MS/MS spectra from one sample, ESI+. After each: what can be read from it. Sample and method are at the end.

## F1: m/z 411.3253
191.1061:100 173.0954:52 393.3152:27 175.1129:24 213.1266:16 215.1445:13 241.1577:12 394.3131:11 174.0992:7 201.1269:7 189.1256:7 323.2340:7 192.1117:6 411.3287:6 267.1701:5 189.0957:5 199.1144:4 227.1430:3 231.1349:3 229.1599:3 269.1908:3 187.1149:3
Peaks explained: 393.3152 C28H41O+, 241.1577 C17H21O+, 213.1266 C15H17O+, 201.1269 C14H17O+, 191.1061 C12H15O2+, 173.0954 C12H13O+. Likely formula C28H42O2 ([M+H]+, ion C28H43O2+). Estimated probability 0.95. Elutes at 511 s.
Structure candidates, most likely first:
C=C(CCC(C)C1CCC2C3=C(CCC21C)C1(C)CCC(O)CC1=CC3=O)C(C)C as [M+H]+ (in silico) 18%
Ergosterol peroxide, CC(C)C(C)C=CC(C)C1CCC2C1(C)CCC1C23C=CC2(CC(O)CCC12C)OO3 as [M+H-H2O]+ 13%
none of these 69%

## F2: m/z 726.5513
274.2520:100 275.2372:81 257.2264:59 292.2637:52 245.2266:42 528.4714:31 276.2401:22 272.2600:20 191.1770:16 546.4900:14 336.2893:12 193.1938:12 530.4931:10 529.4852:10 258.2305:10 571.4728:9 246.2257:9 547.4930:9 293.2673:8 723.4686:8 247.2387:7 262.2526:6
Peaks explained: 275.2372 C19H31O+, 274.2520 C19H32N+, 257.2264 C19H29+. Lipid HexCer 35:3;O3 (C41H75NO9, [M+H]+); chains and positions are not fixed. Estimated probability 0.91. Elutes at 524 s.

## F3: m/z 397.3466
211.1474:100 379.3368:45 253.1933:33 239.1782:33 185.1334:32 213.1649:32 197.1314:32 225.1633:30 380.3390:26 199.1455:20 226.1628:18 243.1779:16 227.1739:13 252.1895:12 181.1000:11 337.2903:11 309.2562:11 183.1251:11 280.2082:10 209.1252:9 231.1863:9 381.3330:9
Ion formula C28H45O+; adduct and structure open. Estimated probability 0.97. Elutes at 548 s.
Structure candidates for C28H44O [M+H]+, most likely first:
Vitamin D2, C=C1CCC(O)CC1=CC=C1CCCC2(C)C1CCC2C(C)C=CC(C)C(C)C 24%
CC(C)C(C)C=CC(C)C1CCC2C1(C)CCCC21C2CC3=C(CCC(O)C3)C21 18%
Ergosterol, CC(C)C(C)C=CC(C)C1CCC2C3=CC=C4CC(O)CCC4(C)C3CCC21C 17%
CC(C)C(C)C=CC(C)C1CCC2C1(C)CCCC21C2CC3=C(CC(O)CC3)C21 9%
none of these 32%

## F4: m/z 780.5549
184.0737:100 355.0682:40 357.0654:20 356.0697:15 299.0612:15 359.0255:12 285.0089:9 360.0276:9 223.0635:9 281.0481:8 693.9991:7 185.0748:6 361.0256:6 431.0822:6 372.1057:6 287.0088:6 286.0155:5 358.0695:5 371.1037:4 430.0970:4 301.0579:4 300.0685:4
phosphatidylcholine; PC 36:5; C44H78NO8P; [M+H]+. Elutes at 601 s.

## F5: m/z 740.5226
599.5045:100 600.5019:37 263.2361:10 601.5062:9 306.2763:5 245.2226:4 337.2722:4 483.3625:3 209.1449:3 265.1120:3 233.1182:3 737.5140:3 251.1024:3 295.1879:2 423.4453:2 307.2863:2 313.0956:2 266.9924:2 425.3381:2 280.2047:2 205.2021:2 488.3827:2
phosphatidylethanolamine; PE 36:4; C41H74NO8P; [M+H]+. Elutes at 610 s.

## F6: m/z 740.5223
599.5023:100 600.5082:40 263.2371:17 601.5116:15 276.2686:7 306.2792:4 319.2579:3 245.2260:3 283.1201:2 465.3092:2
phosphatidylethanolamine; PE 36:4; C41H74NO8P; [M+H]+. Elutes at 612 s.

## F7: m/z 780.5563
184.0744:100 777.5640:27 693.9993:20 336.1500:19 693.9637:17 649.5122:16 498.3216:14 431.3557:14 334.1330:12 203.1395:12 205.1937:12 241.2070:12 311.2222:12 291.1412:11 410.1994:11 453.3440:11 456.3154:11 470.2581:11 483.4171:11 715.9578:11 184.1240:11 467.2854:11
Peaks explained: 483.4171 C33H55O2+, 311.2222 C18H31O4+. phosphatidylcholine; PC 36:5; C44H78NO8P; [M+H]+. Elutes at 665 s.

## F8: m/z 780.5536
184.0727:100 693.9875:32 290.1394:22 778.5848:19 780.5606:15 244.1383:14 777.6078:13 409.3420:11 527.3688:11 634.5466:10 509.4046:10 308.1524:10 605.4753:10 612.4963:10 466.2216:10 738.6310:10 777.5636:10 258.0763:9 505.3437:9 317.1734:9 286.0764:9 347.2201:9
Fragments are those of a phosphatidylcholine. Mass fits PC 36:5, C44H78NO8P, as [M+H]+. Elutes at 666 s.

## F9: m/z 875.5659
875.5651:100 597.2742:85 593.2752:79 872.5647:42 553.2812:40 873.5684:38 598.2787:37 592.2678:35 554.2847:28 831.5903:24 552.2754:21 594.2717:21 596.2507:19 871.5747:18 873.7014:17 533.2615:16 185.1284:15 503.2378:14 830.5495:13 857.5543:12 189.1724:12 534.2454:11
No confident match or formula. Elutes at 691 s.

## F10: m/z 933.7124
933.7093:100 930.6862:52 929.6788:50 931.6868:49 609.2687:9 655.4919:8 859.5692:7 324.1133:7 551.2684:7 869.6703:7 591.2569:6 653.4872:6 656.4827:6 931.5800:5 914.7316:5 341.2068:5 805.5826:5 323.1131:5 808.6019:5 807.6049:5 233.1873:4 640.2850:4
Unassigned. Elutes at 713 s.

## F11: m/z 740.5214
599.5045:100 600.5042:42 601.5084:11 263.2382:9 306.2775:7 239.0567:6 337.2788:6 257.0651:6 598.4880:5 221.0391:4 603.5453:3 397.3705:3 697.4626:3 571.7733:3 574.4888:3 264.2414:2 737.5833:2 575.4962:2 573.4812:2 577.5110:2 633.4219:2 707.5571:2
Level 3: PE 36:4 | C41H74NO8P | [M+H]+. Sum composition; the individual chains are not resolved. Elutes at 725 s.

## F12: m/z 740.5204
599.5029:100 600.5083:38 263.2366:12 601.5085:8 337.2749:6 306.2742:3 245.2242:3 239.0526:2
phosphatidylethanolamine; PE 36:4; C41H74NO8P; [M+H]+. Elutes at 726 s.

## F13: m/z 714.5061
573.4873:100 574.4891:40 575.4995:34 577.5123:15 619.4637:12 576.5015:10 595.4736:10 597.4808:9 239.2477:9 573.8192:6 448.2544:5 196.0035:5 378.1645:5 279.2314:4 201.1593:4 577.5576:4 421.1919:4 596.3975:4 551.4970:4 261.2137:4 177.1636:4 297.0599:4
Assigned ions: 577.5576 C38H73O3+, 573.4873 C37H65O4+, 279.2314 C18H31O2+. Lipid: PE 34:3 (C39H72NO8P, [M+H]+). Sum composition; the individual chains are not resolved. Elutes at 726 s.

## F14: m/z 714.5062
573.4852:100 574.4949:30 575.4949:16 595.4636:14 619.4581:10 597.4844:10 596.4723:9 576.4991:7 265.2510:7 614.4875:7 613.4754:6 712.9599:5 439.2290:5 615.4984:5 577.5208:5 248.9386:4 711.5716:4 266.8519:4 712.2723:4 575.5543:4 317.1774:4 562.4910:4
Fragments are those of a phosphatidylethanolamine. Mass fits PE 34:3, C39H72NO8P, as [M+H]+. Only the total of carbons and double bonds is known. Elutes at 727 s.

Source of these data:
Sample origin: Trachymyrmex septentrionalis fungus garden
MS platform: maXis
Run details: material: fungus garden; extract: dichloromethane/methanol; method: C18 reversed phase, ESI, maXis Q-TOF
Study: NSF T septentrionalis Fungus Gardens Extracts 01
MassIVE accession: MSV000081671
